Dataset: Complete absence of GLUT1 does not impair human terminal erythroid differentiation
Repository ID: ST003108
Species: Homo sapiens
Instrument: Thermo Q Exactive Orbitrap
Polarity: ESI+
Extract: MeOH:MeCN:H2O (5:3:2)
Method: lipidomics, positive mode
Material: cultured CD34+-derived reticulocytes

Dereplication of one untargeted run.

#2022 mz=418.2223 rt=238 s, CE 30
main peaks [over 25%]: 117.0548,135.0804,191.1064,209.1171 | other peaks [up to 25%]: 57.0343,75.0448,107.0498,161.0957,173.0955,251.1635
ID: Likely formula C23H28O6 ([M+NH4]+, ion C23H32NO6+). Confidence 0.99.
Structure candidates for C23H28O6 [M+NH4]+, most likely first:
  CC(=O)OCC(O)COc1ccc(C(C)(C)c2ccc(OCC3CO3)cc2)cc1 (0.48)
  CC(=O)OC(CO)COc1ccc(C(C)(C)c2ccc(OCC3CO3)cc2)cc1 (in silico) (0.05)
  something else (0.47)
Peak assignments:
  209.1171 = C12H17O3+
  191.1064 = C12H15O2+
  161.0957 = C11H13O+
  135.0804 = C9H11O+
  117.0548 = C5H9O3+

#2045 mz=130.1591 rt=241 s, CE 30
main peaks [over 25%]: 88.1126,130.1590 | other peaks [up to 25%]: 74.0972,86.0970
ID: The ion is C8H20N+. Class: Organonitrogen compounds. Confidence 1.00.
Peak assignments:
  130.1590 = C8H20N+ (precursor)
  88.1126 = C5H14N+ (loss of C3H6)
  74.0972 = C4H12N+ (loss of C4H8)

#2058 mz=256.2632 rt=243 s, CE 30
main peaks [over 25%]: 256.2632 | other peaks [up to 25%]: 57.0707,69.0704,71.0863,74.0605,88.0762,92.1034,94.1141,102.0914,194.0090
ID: The ion is C16H34NO+. Class: Fatty Acyls. May be an in-source fragment. Confidence 1.00.
Peak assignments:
  256.2632 = C16H34NO+ (precursor)
  102.0914 = C5H12NO+ (loss of C11H22)
  88.0762 = C4H10NO+ (loss of C12H24)
  74.0605 = C3H8NO+ (loss of C13H26)
  71.0863 = C5H11+ (loss of C11H23NO)
  69.0704 = C5H9+ (loss of C11H25NO)
  57.0707 = C4H9+ (loss of C12H25NO)

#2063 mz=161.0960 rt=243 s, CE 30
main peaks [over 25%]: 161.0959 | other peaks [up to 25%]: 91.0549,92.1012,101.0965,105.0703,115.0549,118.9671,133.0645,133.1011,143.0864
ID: The ion is C11H13O+. Confidence 0.99.
Peak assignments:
  161.0959 = C11H13O+ (precursor)
  143.0864 = C11H11+ (loss of H2O)
  133.1011 = C10H13+ (loss of CO)
  133.0645 = C9H9O+ (loss of C2H4)
  115.0549 = C9H7+ (loss of C2H6O)
  105.0703 = C8H9+ (loss of C3H4O)
  91.0549 = C7H7+ (loss of C4H6O)

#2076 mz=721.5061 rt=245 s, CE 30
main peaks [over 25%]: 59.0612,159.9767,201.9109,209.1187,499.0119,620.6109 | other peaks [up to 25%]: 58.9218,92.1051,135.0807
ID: Unassigned.

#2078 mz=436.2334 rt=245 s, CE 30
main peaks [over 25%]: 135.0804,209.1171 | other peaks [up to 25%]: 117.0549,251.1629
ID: Likely formula C23H30O7 ([M+NH4]+, ion C23H34NO7+). Confidence 0.96.
Structure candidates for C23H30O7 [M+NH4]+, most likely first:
  CC(=O)OCC(O)COc1ccc(C(C)(C)c2ccc(OCC(O)CO)cc2)cc1 (in silico) (0.20)
  CC(=O)OC(CO)COc1ccc(C(C)(C)c2ccc(OCC(O)CO)cc2)cc1 (in silico) (0.04)
  something else (0.76)
Peak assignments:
  209.1171 = C12H17O3+
  135.0804 = C9H11O+
  117.0549 = C5H9O3+

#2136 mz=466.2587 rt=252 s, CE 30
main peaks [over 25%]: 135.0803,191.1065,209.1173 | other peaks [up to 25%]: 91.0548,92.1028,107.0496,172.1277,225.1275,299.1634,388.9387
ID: Likely formula C28H32O5 ([M+NH4]+, ion C28H36NO5+). Confidence 0.93.
Structure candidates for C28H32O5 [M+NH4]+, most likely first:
  CC(C)(c1ccc(OCC(O)COCc2ccccc2)cc1)c1ccc(OCC2CO2)cc1 (in silico) (0.19)
  something else (0.81)
Peak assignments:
  225.1275 = C16H17O+
  209.1173 = C12H17O3+
  191.1065 = C12H15O2+
  135.0803 = C9H11O+
  107.0496 = C7H7O+
  91.0548 = C7H7+

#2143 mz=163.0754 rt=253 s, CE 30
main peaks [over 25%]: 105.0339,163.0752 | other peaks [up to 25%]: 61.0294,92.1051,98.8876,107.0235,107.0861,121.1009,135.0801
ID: The ion is C10H11O2+. Confidence 1.00.
Structure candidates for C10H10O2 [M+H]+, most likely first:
  Allyl benzoate, C=CCOC(=O)c1ccccc1 (0.38)
  Benzoylacetone, CC(=O)CC(=O)c1ccccc1 (0.10)
  cyclopropyl benzoate, O=C(OC1CC1)c1ccccc1 (0.06)
  something else (0.46)
Peak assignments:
  163.0752 = C10H11O2+ (precursor)
  135.0801 = C9H11O+ (loss of CO)
  107.0861 = C8H11+ (loss of C2O2)
  105.0339 = C7H5O+ (loss of C3H6O)
  61.0294 = C2H5O2+ (loss of C8H6)
